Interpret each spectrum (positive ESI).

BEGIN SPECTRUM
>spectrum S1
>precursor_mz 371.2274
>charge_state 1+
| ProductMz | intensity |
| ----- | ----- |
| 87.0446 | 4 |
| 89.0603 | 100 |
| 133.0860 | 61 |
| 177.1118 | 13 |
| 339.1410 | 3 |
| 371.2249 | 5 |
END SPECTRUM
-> Octaethylene glycol, OCCOCCOCCOCCOCCOCCOCCOCCO; C16H34O9, [M+H]+. No standard was run. Likely class: Organooxygen compounds. Estimated probability 0.92. Eluted at 3.6 min.
Peak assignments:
- 371.2249: C16H35O9+ (precursor)
- 177.1118: C8H17O4+ loss of C8H18O5
- 133.0860: C6H13O3+
- 89.0603: C4H9O2+
Candidates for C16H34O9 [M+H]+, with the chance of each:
- Octaethylene glycol, OCCOCCOCCOCCOCCOCCOCCOCCO 92%
- not listed 8%

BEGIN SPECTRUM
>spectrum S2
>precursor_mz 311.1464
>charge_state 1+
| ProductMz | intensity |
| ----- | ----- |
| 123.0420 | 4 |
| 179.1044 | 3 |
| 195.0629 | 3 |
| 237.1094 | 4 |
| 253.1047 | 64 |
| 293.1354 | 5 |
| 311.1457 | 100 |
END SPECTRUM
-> Ion C14H24NaO6+, likely [M+Na]+ of C14H24O6; structure open. Estimated probability 0.96. Eluted at 3.6 min.
Peak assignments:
- 311.1457: C14H24NaO6+ (precursor)
- 253.1047: C11H18NaO5+ loss of C3H6O
- 195.0629: C8H12NaO4+ loss of C6H12O2
- 179.1044: C9H16NaO2+ loss of C5H8O4
- 123.0420: C5H8NaO2+ loss of C9H16O4

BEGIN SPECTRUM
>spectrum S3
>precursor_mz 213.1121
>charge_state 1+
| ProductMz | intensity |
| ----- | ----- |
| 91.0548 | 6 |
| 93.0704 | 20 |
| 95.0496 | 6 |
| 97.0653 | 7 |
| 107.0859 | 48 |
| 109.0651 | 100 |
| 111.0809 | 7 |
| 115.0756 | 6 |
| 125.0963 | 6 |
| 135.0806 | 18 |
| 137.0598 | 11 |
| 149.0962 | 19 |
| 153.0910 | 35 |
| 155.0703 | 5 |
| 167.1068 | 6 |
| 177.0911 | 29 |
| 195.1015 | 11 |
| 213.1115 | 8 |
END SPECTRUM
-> Ion C11H17O4+, likely [M+H]+ of C11H16O4; structure open. Estimated probability 0.89. Eluted at 3.7 min.
Peak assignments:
- 213.1115: C11H17O4+ (precursor)
- 195.1015: C11H15O3+ loss of H2O
- 177.0911: C11H13O2+ loss of 2 H2O
- 167.1068: C10H15O2+ loss of CH2O2
- 155.0703: C8H11O3+ loss of C3H6O
- 153.0910: C9H13O2+ loss of C2H4O2
- 149.0962: C10H13O+ loss of CH2O2 + H2O
- 137.0598: C8H9O2+ loss of C3H8O2
- 135.0806: C9H11O+ loss of C2H6O3
- 125.0963: C8H13O+ loss of C3H4O3
- 115.0756: C6H11O2+ loss of C5H6O2
- 111.0809: C7H11O+ loss of C4H6O3
- 109.0651: C7H9O+ loss of C4H8O3
- 107.0859: C8H11+ loss of C3H6O4
- 97.0653: C6H9O+ loss of C5H8O3
- 95.0496: C6H7O+ loss of C5H10O3
- 93.0704: C7H9+ loss of C4H8O4
- 91.0548: C7H7+ loss of C4H10O4

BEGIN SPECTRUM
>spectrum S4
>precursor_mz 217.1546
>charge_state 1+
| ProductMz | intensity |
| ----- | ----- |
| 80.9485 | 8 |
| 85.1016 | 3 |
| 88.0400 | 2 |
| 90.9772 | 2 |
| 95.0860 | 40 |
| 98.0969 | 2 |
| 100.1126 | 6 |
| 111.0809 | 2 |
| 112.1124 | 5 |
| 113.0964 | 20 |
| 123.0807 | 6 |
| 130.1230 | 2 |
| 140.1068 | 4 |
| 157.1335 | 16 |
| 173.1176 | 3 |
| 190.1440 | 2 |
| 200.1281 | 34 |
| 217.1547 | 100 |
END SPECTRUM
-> Ion C10H21N2O3+, likely [M+H]+ of C10H20N2O3; structure open. Estimated probability 0.82. Eluted at 3.7 min.
Peak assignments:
- 217.1547: C10H21N2O3+ (precursor)
- 200.1281: C10H18NO3+ loss of NH3
- 190.1440: C9H20NO3+ loss of HCN
- 173.1176: C9H17O3+ loss of CH4N2
- 157.1335: C8H17N2O+ loss of C2H4O2
- 140.1068: C8H14NO+ loss of C2H7NO2
- 130.1230: C7H16NO+ loss of C3H5NO2
- 123.0807: C8H11O+ loss of C2H10N2O2
- 113.0964: C7H13O+ loss of C3H8N2O2
- 112.1124: C7H14N+ loss of C3H7NO3
- 111.0809: C7H11O+ loss of C3H10N2O2
- 100.1126: C6H14N+ loss of C4H7NO3
- 98.0969: C6H12N+ loss of C4H9NO3
- 95.0860: C7H11+ loss of C3H10N2O3
- 88.0400: C3H6NO2+ loss of C7H15NO
- 85.1016: C6H13+ loss of C4H8N2O3

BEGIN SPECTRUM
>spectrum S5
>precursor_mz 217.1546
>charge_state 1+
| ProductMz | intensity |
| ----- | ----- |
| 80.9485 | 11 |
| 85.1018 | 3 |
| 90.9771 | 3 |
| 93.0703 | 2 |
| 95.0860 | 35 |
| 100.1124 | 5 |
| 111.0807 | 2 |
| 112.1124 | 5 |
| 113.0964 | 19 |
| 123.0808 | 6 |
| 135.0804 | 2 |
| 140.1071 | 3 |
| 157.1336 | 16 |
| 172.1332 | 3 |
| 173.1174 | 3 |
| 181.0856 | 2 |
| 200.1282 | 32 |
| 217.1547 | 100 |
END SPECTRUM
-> Ion C10H21N2O3+, likely [M+H]+ of C10H20N2O3; structure open. Estimated probability 0.82. Eluted at 3.8 min.
Peak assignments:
- 217.1547: C10H21N2O3+ (precursor)
- 200.1282: C10H18NO3+ loss of NH3
- 173.1174: C9H17O3+ loss of CH4N2
- 172.1332: C9H18NO2+ loss of CH3NO
- 157.1336: C8H17N2O+ loss of C2H4O2
- 140.1071: C8H14NO+ loss of C2H7NO2
- 135.0804: C9H11O+ loss of CH10N2O2
- 123.0808: C8H11O+ loss of C2H10N2O2
- 113.0964: C7H13O+ loss of C3H8N2O2
- 112.1124: C7H14N+ loss of C3H7NO3
- 111.0807: C7H11O+ loss of C3H10N2O2
- 100.1124: C6H14N+ loss of C4H7NO3
- 95.0860: C7H11+ loss of C3H10N2O3
- 93.0703: C7H9+ loss of C3H12N2O3
- 85.1018: C6H13+ loss of C4H8N2O3

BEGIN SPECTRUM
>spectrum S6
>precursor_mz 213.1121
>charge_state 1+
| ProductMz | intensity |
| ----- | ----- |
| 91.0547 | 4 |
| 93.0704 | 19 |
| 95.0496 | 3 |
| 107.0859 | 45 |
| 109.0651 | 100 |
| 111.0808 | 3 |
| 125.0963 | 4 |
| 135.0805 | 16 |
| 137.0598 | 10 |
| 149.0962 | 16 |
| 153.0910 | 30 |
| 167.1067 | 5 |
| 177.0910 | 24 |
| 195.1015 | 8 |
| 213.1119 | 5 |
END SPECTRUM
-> Ion C11H17O4+, likely [M+H]+ of C11H16O4; structure open. Estimated probability 0.89. Eluted at 3.8 min.
Peak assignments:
- 213.1119: C11H17O4+ (precursor)
- 195.1015: C11H15O3+ loss of H2O
- 177.0910: C11H13O2+ loss of 2 H2O
- 167.1067: C10H15O2+ loss of CH2O2
- 153.0910: C9H13O2+ loss of C2H4O2
- 149.0962: C10H13O+ loss of CH2O2 + H2O
- 137.0598: C8H9O2+ loss of C3H8O2
- 135.0805: C9H11O+ loss of C2H6O3
- 125.0963: C8H13O+ loss of C3H4O3
- 109.0651: C7H9O+ loss of C4H8O3
- 107.0859: C8H11+ loss of C3H6O4
- 93.0704: C7H9+ loss of C4H8O4

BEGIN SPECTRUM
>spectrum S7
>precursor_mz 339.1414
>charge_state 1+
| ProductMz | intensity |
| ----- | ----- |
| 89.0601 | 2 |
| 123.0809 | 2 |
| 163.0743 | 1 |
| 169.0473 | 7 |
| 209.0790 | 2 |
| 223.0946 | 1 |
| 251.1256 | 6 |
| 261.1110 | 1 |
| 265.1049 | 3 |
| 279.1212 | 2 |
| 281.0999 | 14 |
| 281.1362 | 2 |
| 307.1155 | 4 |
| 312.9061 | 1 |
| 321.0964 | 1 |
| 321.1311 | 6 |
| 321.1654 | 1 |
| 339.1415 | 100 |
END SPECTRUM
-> The ion is C15H24NaO7+. Estimated probability 0.91. Eluted at 3.9 min.
Peak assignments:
- 339.1415: C15H24NaO7+ (precursor)
- 321.1311: C15H22NaO6+ loss of H2O
- 307.1155: C14H20NaO6+ loss of CH4O
- 281.1362: C13H22NaO5+ loss of C2H2O2
- 281.0999: C12H18NaO6+ loss of C3H6O
- 279.1212: C13H20NaO5+ loss of C2H4O2
- 265.1049: C12H18NaO5+ loss of C3H6O2
- 261.1110: C13H18NaO4+ loss of C2H6O3
- 251.1256: C12H20NaO4+ loss of C3H4O3
- 223.0946: C10H16NaO4+ loss of C5H8O3
- 209.0790: C9H14NaO4+ loss of C6H10O3
- 169.0473: C6H10NaO4+ loss of C9H14O3
- 163.0743: C8H12NaO2+ loss of C7H12O5
- 123.0809: C8H11O+
- 89.0601: C4H9O2+

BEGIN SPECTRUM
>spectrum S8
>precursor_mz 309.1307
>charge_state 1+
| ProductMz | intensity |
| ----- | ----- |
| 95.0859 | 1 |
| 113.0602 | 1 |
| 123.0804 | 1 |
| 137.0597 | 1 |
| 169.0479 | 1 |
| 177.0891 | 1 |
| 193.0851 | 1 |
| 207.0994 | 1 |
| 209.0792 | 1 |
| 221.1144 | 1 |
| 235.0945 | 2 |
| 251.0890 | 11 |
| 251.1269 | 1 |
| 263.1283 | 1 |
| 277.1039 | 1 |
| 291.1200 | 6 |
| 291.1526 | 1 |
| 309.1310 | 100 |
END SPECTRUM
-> Ion C14H22NaO6+, likely [M+Na]+ of C14H22O6; structure open. Estimated probability 0.92. Eluted at 4.0 min.
Peak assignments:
- 309.1310: C14H22NaO6+ (precursor)
- 251.1269: C12H20NaO4+ loss of C2H2O2
- 251.0890: C11H16NaO5+ loss of C3H6O
- 235.0945: C11H16NaO4+ loss of C3H6O2
- 209.0792: C9H14NaO4+ loss of C5H8O2
- 207.0994: C10H16NaO3+ loss of C4H6O3
- 193.0851: C9H14NaO3+ loss of C5H8O3
- 177.0891: C9H14NaO2+ loss of C5H8O4
- 169.0479: C6H10NaO4+ loss of C8H12O2
- 137.0597: C8H9O2+ loss of C6H13NaO4
- 123.0804: C8H11O+ loss of C6H11NaO5
- 113.0602: C6H9O2+ loss of C8H13NaO4
- 95.0859: C7H11+

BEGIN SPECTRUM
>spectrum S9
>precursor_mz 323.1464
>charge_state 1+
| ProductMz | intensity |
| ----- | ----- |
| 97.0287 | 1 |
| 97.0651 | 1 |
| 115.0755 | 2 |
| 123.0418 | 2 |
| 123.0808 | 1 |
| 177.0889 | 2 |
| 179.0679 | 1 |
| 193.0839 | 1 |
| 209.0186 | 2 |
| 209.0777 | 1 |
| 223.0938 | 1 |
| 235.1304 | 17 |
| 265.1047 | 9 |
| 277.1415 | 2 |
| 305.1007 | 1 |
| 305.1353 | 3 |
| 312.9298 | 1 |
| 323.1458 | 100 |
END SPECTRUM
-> Ion C15H24NaO6+, likely [M+Na]+ of C15H24O6; structure open. Estimated probability 0.91. Eluted at 4.0 min.
Peak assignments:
- 323.1458: C15H24NaO6+ (precursor)
- 277.1415: C14H22NaO4+ loss of CH2O2
- 265.1047: C12H18NaO5+ loss of C3H6O
- 235.1304: C12H20NaO3+ loss of C3H4O3
- 193.0839: C9H14NaO3+ loss of C6H10O3
- 179.0679: C8H12NaO3+ loss of C7H12O3
- 177.0889: C9H14NaO2+ loss of C6H10O4
- 123.0808: C8H11O+
- 123.0418: C5H8NaO2+
- 115.0755: C6H11O2+
- 97.0651: C6H9O+
- 97.0287: C5H5O2+

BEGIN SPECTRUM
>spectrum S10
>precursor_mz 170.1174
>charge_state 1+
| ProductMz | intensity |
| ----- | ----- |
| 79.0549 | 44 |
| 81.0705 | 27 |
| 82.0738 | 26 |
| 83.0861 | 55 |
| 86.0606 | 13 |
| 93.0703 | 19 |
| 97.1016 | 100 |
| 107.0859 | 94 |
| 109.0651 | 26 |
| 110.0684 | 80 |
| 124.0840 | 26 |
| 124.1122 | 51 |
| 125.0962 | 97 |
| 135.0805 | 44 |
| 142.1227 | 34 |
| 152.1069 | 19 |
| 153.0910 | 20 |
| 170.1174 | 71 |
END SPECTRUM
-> The ion is C9H16NO2+. Estimated probability 1.00. Eluted at 4.0 min.
Peak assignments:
- 170.1174: C9H16NO2+ (precursor)
- 153.0910: C9H13O2+ loss of NH3
- 152.1069: C9H14NO+ loss of H2O
- 142.1227: C8H16NO+ loss of CO
- 135.0805: C9H11O+ loss of H2O + NH3
- 125.0962: C8H13O+ loss of CH3NO
- 124.1122: C8H14N+ loss of CH2O2
- 109.0651: C7H9O+ loss of C2H7NO
- 107.0859: C8H11+ loss of CH5NO2
- 97.1016: C7H13+ loss of C2H3NO2
- 93.0703: C7H9+ loss of C2H7NO2
- 86.0606: C4H8NO+ loss of C5H8O
- 83.0861: C6H11+ loss of C3H5NO2
- 81.0705: C6H9+ loss of C3H7NO2
- 79.0549: C6H7+ loss of C3H9NO2

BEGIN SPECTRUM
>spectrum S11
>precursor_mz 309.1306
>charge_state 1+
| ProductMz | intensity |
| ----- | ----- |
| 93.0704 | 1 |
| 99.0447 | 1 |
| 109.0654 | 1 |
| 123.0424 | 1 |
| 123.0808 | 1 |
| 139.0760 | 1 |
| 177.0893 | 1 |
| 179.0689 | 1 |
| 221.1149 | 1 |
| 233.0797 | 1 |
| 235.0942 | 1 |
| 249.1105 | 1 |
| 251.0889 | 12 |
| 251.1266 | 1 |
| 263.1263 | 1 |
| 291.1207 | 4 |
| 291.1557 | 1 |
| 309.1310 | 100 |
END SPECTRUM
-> Ion C14H22NaO6+, likely [M+Na]+ of C14H22O6; structure open. Estimated probability 0.95. Eluted at 4.0 min.
Peak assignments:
- 309.1310: C14H22NaO6+ (precursor)
- 291.1207: C14H20NaO5+ loss of H2O
- 263.1263: C13H20NaO4+ loss of CH2O2
- 251.1266: C12H20NaO4+ loss of C2H2O2
- 251.0889: C11H16NaO5+ loss of C3H6O
- 249.1105: C12H18NaO4+ loss of C2H4O2
- 235.0942: C11H16NaO4+ loss of C3H6O2
- 233.0797: C11H14NaO4+ loss of C3H8O2
- 221.1149: C11H18NaO3+ loss of C3H4O3
- 179.0689: C8H12NaO3+ loss of C6H10O3
- 177.0893: C9H14NaO2+ loss of C5H8O4
- 139.0760: C8H11O2+ loss of C6H11NaO4
- 123.0808: C8H11O+ loss of C6H11NaO5
- 123.0424: C5H8NaO2+ loss of C9H14O4
- 109.0654: C7H9O+
- 99.0447: C5H7O2+
- 93.0704: C7H9+

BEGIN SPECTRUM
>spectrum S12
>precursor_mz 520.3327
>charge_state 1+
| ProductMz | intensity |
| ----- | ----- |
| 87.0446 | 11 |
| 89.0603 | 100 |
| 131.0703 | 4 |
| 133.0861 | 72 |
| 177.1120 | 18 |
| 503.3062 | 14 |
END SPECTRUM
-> C22H46O12, seen as [M+NH4]+. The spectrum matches undecaethylene glycol, OCCOCCOCCOCCOCCOCCOCCOCCOCCOCCOCCO (MSI level 2). Eluted at 4.1 min.
Peak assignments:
- 503.3062: C22H47O12+ loss of NH3
- 177.1120: C8H17O4+
- 133.0861: C6H13O3+
- 131.0703: C6H11O3+
- 89.0603: C4H9O2+
- 87.0446: C4H7O2+

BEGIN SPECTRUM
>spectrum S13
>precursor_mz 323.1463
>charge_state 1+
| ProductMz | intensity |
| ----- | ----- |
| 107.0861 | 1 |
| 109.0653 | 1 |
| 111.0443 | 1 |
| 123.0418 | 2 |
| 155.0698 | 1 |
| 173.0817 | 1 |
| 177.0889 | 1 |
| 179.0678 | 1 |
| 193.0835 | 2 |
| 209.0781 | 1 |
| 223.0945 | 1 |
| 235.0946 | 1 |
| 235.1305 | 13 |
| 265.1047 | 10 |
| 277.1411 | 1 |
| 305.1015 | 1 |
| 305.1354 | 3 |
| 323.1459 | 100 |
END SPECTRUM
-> Ion C15H24NaO6+, likely [M+Na]+ of C15H24O6; structure open. Estimated probability 0.91. Eluted at 4.1 min.
Peak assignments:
- 323.1459: C15H24NaO6+ (precursor)
- 277.1411: C14H22NaO4+ loss of CH2O2
- 265.1047: C12H18NaO5+ loss of C3H6O
- 235.1305: C12H20NaO3+ loss of C3H4O3
- 235.0946: C11H16NaO4+ loss of C4H8O2
- 223.0945: C10H16NaO4+ loss of C5H8O2
- 193.0835: C9H14NaO3+ loss of C6H10O3
- 179.0678: C8H12NaO3+ loss of C7H12O3
- 177.0889: C9H14NaO2+ loss of C6H10O4
- 173.0817: C8H13O4+ loss of C7H11NaO2
- 155.0698: C8H11O3+ loss of C7H13NaO3
- 123.0418: C5H8NaO2+
- 111.0443: C6H7O2+
- 109.0653: C7H9O+
- 107.0861: C8H11+

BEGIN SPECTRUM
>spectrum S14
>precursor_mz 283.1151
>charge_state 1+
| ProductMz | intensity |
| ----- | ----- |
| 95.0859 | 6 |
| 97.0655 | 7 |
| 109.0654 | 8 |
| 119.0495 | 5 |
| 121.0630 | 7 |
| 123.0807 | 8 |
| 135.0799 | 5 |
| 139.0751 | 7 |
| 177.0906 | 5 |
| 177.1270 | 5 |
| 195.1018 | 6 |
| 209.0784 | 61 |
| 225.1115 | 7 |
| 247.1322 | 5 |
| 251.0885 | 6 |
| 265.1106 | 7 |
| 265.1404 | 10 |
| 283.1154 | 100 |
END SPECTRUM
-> Ion C12H20NaO6+, likely [M+Na]+ of C12H20O6; structure open. Estimated probability 1.00. Eluted at 4.1 min.
Peak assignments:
- 283.1154: C12H20NaO6+ (precursor)
- 209.0784: C9H14NaO4+ loss of C3H6O2
- 195.1018: C11H15O3+ loss of CH5NaO3
- 177.0906: C11H13O2+ loss of CH7NaO4
- 139.0751: C8H11O2+ loss of C4H9NaO4
- 135.0799: C9H11O+ loss of C3H9NaO5
- 123.0807: C8H11O+ loss of C4H9NaO5
- 121.0630: C6H10NaO+ loss of C6H10O5
- 119.0495: C8H7O+ loss of C4H13NaO5
- 109.0654: C7H9O+ loss of C5H11NaO5
- 97.0655: C6H9O+ loss of C6H11NaO5
- 95.0859: C7H11+ loss of C5H9NaO6
Candidates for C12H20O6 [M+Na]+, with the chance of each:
- 1,2,3-tripropanoylglycerol, CCC(=O)OCC(COC(=O)CC)OC(=O)CC 39%
- Cinbotolide D, CC1C(=O)OC(C)(C2OC(C)(O)C(O)C2C)C1O 3%
- not listed 58%

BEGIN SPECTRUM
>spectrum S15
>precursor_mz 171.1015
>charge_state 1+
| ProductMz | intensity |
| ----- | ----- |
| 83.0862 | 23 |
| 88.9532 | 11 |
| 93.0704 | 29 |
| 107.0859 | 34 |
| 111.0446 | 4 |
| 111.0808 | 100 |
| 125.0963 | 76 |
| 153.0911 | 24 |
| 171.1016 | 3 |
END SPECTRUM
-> Level 3: related to the [M+H]+ ion of 3-phenyllactic acid, O=C(O)C(O)Cc1ccccc1, with +H4 (+4.0313 Da). (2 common, 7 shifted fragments) Ion C9H15O3+, neutral C9H14O3. Suggests four more hydrogens. The scaffold is a hypothesis. Eluted at 4.1 min.
Peak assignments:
- 171.1016: C9H15O3+ (precursor)
- 153.0911: C9H13O2+ loss of H2O
- 125.0963: C8H13O+ loss of CH2O2
- 111.0808: C7H11O+ loss of C2H4O2
- 107.0859: C8H11+ loss of CH2O2 + H2O
- 93.0704: C7H9+ loss of C2H6O3
- 83.0862: C6H11+ loss of C3H4O3

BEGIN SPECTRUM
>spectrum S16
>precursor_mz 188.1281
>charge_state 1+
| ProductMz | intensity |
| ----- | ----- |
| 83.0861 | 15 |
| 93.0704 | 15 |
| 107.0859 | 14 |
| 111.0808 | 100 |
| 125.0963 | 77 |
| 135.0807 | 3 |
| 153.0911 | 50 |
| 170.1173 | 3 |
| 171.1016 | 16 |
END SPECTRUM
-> The ion is C9H18NO3+. Estimated probability 1.00. Eluted at 4.1 min.
Peak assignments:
- 171.1016: C9H15O3+ loss of NH3
- 153.0911: C9H13O2+ loss of H2O + NH3
- 125.0963: C8H13O+ loss of CH5NO2
- 111.0808: C7H11O+ loss of C2H7NO2
- 107.0859: C8H11+ loss of CH7NO3
- 93.0704: C7H9+ loss of C2H9NO3
- 83.0861: C6H11+ loss of C3H7NO3

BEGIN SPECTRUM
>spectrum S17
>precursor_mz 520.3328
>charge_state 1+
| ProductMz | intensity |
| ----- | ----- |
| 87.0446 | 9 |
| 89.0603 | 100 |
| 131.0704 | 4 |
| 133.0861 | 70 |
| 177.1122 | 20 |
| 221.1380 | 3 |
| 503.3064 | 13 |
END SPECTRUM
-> [M+NH4]+ of undecaethylene glycol (C22H46O12); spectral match. C(COCCO)OCCOCCOCCOCCOCCOCCOCCOCCOCCO. Eluted at 4.1 min.
Peak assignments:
- 503.3064: C22H47O12+ loss of NH3
- 177.1122: C8H17O4+
- 133.0861: C6H13O3+
- 131.0704: C6H11O3+
- 89.0603: C4H9O2+
- 87.0446: C4H7O2+

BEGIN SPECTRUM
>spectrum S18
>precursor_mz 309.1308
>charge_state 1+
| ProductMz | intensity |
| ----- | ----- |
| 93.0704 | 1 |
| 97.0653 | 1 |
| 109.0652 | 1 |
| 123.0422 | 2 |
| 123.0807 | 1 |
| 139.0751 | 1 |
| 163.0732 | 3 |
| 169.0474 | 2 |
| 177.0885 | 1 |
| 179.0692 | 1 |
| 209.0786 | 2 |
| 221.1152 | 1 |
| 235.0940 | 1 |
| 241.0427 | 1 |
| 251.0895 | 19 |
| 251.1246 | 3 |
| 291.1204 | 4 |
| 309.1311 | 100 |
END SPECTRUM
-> Ion C14H22NaO6+, likely [M+Na]+ of C14H22O6; structure open. Estimated probability 0.95. Eluted at 4.2 min.
Peak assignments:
- 309.1311: C14H22NaO6+ (precursor)
- 291.1204: C14H20NaO5+ loss of H2O
- 251.0895: C11H16NaO5+ loss of C3H6O
- 235.0940: C11H16NaO4+ loss of C3H6O2
- 221.1152: C11H18NaO3+ loss of C3H4O3
- 209.0786: C9H14NaO4+ loss of C5H8O2
- 177.0885: C9H14NaO2+ loss of C5H8O4
- 169.0474: C6H10NaO4+ loss of C8H12O2
- 163.0732: C8H12NaO2+ loss of C6H10O4
- 139.0751: C8H11O2+ loss of C6H11NaO4
- 123.0807: C8H11O+ loss of C6H11NaO5
- 123.0422: C5H8NaO2+ loss of C9H14O4
- 109.0652: C7H9O+
- 93.0704: C7H9+

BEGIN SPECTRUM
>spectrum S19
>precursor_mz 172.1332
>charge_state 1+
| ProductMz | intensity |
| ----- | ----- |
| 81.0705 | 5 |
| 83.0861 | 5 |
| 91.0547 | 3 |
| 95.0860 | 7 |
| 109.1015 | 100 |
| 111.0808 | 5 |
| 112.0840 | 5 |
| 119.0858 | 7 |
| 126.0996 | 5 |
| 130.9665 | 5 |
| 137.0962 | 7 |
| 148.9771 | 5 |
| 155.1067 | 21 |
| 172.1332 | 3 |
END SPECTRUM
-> Ion C9H18NO2+, likely [M+NH4]+ of C9H14O2; structure open. Estimated probability 0.83. Eluted at 4.2 min.
Peak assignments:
- 172.1332: C9H18NO2+ (precursor)
- 155.1067: C9H15O2+ loss of NH3
- 137.0962: C9H13O+ loss of H2O + NH3
- 119.0858: C9H11+ loss of 2 H2O + NH3
- 111.0808: C7H11O+ loss of C2H7NO
- 109.1015: C8H13+ loss of CH5NO2
- 95.0860: C7H11+ loss of C2H7NO2
- 83.0861: C6H11+ loss of C3H7NO2
- 81.0705: C6H9+ loss of C3H9NO2

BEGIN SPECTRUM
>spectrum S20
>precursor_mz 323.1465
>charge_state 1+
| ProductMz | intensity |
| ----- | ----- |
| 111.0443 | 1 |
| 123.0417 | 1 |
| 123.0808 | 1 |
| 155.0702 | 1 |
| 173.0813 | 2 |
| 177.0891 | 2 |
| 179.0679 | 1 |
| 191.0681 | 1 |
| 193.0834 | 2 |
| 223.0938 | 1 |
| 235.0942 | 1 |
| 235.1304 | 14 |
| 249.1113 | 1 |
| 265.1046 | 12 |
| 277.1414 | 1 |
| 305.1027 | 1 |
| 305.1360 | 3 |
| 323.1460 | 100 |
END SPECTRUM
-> Ion C15H24NaO6+, likely [M+Na]+ of C15H24O6; structure open. Estimated probability 0.92. Eluted at 4.2 min.
Peak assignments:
- 323.1460: C15H24NaO6+ (precursor)
- 305.1360: C15H22NaO5+ loss of H2O
- 277.1414: C14H22NaO4+ loss of CH2O2
- 265.1046: C12H18NaO5+ loss of C3H6O
- 249.1113: C12H18NaO4+ loss of C3H6O2
- 235.1304: C12H20NaO3+ loss of C3H4O3
- 235.0942: C11H16NaO4+ loss of C4H8O2
- 193.0834: C9H14NaO3+ loss of C6H10O3
- 191.0681: C9H12NaO3+ loss of C6H12O3
- 179.0679: C8H12NaO3+ loss of C7H12O3
- 177.0891: C9H14NaO2+ loss of C6H10O4
- 173.0813: C8H13O4+ loss of C7H11NaO2
- 155.0702: C8H11O3+ loss of C7H13NaO3
- 123.0808: C8H11O+
- 123.0417: C5H8NaO2+
- 111.0443: C6H7O2+

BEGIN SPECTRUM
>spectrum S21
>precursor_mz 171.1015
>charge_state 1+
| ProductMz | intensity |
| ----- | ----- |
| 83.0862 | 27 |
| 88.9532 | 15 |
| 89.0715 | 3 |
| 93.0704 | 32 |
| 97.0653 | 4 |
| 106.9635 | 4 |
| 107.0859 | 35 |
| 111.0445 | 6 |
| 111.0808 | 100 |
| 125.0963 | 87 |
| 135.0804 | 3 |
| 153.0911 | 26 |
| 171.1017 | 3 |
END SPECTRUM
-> Level 3: related to the [M+H]+ ion of 3-phenyllactic acid, O=C(O)C(O)Cc1ccccc1, with +H4 (+4.0313 Da). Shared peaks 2, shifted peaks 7. Formula C9H14O3, [M+H]+. Most simply four more hydrogens, position undetermined. The link is tentative. Eluted at 4.2 min.
Peak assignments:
- 171.1017: C9H15O3+ (precursor)
- 153.0911: C9H13O2+ loss of H2O
- 135.0804: C9H11O+ loss of 2 H2O
- 125.0963: C8H13O+ loss of CH2O2
- 111.0808: C7H11O+ loss of C2H4O2
- 107.0859: C8H11+ loss of CH2O2 + H2O
- 93.0704: C7H9+ loss of C2H6O3
- 83.0862: C6H11+ loss of C3H4O3

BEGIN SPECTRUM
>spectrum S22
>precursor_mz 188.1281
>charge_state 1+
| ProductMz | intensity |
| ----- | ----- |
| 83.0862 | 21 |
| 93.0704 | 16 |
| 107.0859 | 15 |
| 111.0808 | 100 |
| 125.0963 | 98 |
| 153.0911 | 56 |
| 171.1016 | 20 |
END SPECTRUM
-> The ion is C9H18NO3+. Estimated probability 1.00. Eluted at 4.2 min.
Peak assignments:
- 171.1016: C9H15O3+ loss of NH3
- 153.0911: C9H13O2+ loss of H2O + NH3
- 125.0963: C8H13O+ loss of CH5NO2
- 111.0808: C7H11O+ loss of C2H7NO2
- 107.0859: C8H11+ loss of CH7NO3
- 93.0704: C7H9+ loss of C2H9NO3
- 83.0862: C6H11+ loss of C3H7NO3

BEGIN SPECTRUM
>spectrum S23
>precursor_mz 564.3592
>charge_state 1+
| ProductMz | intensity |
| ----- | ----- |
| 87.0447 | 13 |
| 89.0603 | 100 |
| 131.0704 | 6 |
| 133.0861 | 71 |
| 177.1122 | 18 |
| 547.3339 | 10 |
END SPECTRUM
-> dodecaethylene glycol, C24H50O13, [M+NH4]+, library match (level 2). SMILES OCCOCCOCCOCCOCCOCCOCCOCCOCCOCCOCCOCCO. Eluted at 4.2 min.
Peak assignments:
- 547.3339: C24H51O13+ loss of NH3
- 177.1122: C8H17O4+
- 133.0861: C6H13O3+
- 131.0704: C6H11O3+
- 89.0603: C4H9O2+
- 87.0447: C4H7O2+

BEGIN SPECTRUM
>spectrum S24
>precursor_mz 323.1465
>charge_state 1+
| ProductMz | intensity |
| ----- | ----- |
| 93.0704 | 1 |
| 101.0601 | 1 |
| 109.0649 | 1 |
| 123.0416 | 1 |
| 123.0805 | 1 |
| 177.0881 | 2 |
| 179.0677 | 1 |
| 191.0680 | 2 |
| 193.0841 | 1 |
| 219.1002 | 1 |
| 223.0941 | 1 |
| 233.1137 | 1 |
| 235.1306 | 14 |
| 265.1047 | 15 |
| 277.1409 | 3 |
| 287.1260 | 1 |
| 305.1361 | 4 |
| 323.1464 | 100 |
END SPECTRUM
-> Ion C15H24NaO6+, likely [M+Na]+ of C15H24O6; structure open. Estimated probability 0.92. Eluted at 4.3 min.
Peak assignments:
- 323.1464: C15H24NaO6+ (precursor)
- 305.1361: C15H22NaO5+ loss of H2O
- 265.1047: C12H18NaO5+ loss of C3H6O
- 235.1306: C12H20NaO3+ loss of C3H4O3
- 223.0941: C10H16NaO4+ loss of C5H8O2
- 219.1002: C11H16NaO3+ loss of C4H8O3
- 193.0841: C9H14NaO3+ loss of C6H10O3
- 191.0680: C9H12NaO3+ loss of C6H12O3
- 179.0677: C8H12NaO3+ loss of C7H12O3
- 123.0805: C8H11O+
- 123.0416: C5H8NaO2+
- 109.0649: C7H9O+
- 101.0601: C5H9O2+
- 93.0704: C7H9+

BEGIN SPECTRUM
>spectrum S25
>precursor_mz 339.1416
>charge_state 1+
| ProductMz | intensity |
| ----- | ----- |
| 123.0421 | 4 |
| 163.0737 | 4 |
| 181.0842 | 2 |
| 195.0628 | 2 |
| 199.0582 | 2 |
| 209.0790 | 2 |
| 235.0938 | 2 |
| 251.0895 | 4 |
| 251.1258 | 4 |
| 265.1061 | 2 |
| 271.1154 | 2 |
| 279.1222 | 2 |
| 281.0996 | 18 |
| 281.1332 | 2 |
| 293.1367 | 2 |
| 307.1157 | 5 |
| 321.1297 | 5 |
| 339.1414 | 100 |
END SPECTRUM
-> Ion C15H24NaO7+, likely [M+Na]+ of C15H24O7; structure open. Estimated probability 0.93. Eluted at 4.3 min.
Peak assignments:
- 339.1414: C15H24NaO7+ (precursor)
- 307.1157: C14H20NaO6+ loss of CH4O
- 293.1367: C14H22NaO5+ loss of CH2O2
- 281.0996: C12H18NaO6+ loss of C3H6O
- 279.1222: C13H20NaO5+ loss of C2H4O2
- 271.1154: C11H20NaO6+ loss of C4H4O
- 265.1061: C12H18NaO5+ loss of C3H6O2
- 251.1258: C12H20NaO4+ loss of C3H4O3
- 251.0895: C11H16NaO5+ loss of C4H8O2
- 209.0790: C9H14NaO4+ loss of C6H10O3
- 199.0582: C7H12NaO5+ loss of C8H12O2
- 195.0628: C8H12NaO4+ loss of C7H12O3
- 181.0842: C8H14NaO3+ loss of C7H10O4
- 163.0737: C8H12NaO2+ loss of C7H12O5
- 123.0421: C5H8NaO2+

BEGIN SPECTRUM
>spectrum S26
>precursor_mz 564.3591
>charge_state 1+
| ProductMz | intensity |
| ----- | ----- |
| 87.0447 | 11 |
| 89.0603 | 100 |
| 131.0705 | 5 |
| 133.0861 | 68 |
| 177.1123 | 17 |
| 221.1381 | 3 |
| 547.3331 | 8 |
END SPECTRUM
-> Putatively dodecaethylene glycol (C24H50O13, [M+NH4]+): OCCOCCOCCOCCOCCOCCOCCOCCOCCOCCOCCOCCO. Eluted at 4.3 min.
Peak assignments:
- 547.3331: C24H51O13+ loss of NH3
- 221.1381: C10H21O5+
- 177.1123: C8H17O4+
- 133.0861: C6H13O3+
- 131.0705: C6H11O3+
- 89.0603: C4H9O2+
- 87.0447: C4H7O2+

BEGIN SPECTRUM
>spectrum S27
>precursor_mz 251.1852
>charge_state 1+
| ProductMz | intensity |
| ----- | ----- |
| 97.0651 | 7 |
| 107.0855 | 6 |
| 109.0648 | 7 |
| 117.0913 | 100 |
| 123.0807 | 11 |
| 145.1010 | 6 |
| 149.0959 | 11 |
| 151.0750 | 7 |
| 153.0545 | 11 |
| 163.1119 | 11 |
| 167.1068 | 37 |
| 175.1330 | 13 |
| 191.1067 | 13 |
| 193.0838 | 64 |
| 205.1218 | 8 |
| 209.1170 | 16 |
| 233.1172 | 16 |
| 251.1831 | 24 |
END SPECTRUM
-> Ion C12H27O5+, likely [M+H]+ of C12H26O5; structure open. Estimated probability 0.94. Eluted at 4.4 min.
Peak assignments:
- 251.1831: C12H27O5+ (precursor)
- 175.1330: C9H19O3+ loss of C3H8O2
- 167.1068: C10H15O2+ loss of C2H12O3
- 163.1119: C11H15O+ loss of CH12O4
- 149.0959: C10H13O+ loss of C2H14O4
- 123.0807: C8H11O+ loss of C4H16O4
- 117.0913: C6H13O2+ loss of C6H14O3
- 109.0648: C7H9O+ loss of C5H18O4
- 107.0855: C8H11+ loss of C4H16O5
- 97.0651: C6H9O+ loss of C6H18O4
Candidates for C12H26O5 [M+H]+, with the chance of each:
- Tetrapropylene glycol, CC(O)COC(C)COC(C)COC(C)CO 16%
- 3-[3-[3-(3-hydroxypropoxy)propoxy]propoxy]propan-1-ol, OCCCOCCCOCCCOCCCO 7%
- CC(O)COC(C)COCC(C)OCC(C)O 6%
- CC(O)COCC(C)OC(C)COCC(C)O 4%
- not listed 67%

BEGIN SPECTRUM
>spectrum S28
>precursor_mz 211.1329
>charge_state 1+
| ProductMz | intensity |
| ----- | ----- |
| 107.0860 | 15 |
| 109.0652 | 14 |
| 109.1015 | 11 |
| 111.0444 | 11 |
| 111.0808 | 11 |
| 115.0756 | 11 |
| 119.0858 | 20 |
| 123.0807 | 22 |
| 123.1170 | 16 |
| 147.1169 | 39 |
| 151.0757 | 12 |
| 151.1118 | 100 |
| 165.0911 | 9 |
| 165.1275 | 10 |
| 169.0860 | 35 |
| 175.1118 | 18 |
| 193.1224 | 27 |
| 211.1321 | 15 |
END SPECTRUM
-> The ion is C12H19O3+. Estimated probability 1.00. Eluted at 4.4 min.
Peak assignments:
- 211.1321: C12H19O3+ (precursor)
- 193.1224: C12H17O2+ loss of H2O
- 175.1118: C12H15O+ loss of 2 H2O
- 169.0860: C9H13O3+ loss of C3H6
- 165.1275: C11H17O+ loss of CH2O2
- 165.0911: C10H13O2+ loss of C2H6O
- 151.1118: C10H15O+ loss of C2H4O2
- 151.0757: C9H11O2+ loss of C3H8O
- 147.1169: C11H15+ loss of CH2O2 + H2O
- 123.1170: C9H15+ loss of C3H4O3
- 123.0807: C8H11O+ loss of C4H8O2
- 119.0858: C9H11+ loss of C3H8O3
- 115.0756: C6H11O2+ loss of C6H8O
- 111.0808: C7H11O+ loss of C5H8O2
- 111.0444: C6H7O2+ loss of C6H12O
- 109.1015: C8H13+ loss of C4H6O3
- 109.0652: C7H9O+ loss of C5H10O2
- 107.0860: C8H11+ loss of C4H8O3

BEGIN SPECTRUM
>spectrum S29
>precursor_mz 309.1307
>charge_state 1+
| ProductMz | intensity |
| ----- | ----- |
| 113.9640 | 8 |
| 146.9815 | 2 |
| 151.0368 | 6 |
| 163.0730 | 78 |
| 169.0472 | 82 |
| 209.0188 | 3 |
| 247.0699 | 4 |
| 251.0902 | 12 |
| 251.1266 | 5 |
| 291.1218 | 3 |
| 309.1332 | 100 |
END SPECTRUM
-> Ion C14H22NaO6+, likely [M+Na]+ of C14H22O6; structure open. Estimated probability 0.97. Eluted at 4.5 min.
Peak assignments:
- 309.1332: C14H22NaO6+ (precursor)
- 251.1266: C12H20NaO4+ loss of C2H2O2
- 251.0902: C11H16NaO5+ loss of C3H6O
- 169.0472: C6H10NaO4+ loss of C8H12O2
- 163.0730: C8H12NaO2+ loss of C6H10O4
- 151.0368: C6H8NaO3+ loss of C8H14O3

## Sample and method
Instrument: Q Exactive
Run type: blank
Method: positive mode
Study: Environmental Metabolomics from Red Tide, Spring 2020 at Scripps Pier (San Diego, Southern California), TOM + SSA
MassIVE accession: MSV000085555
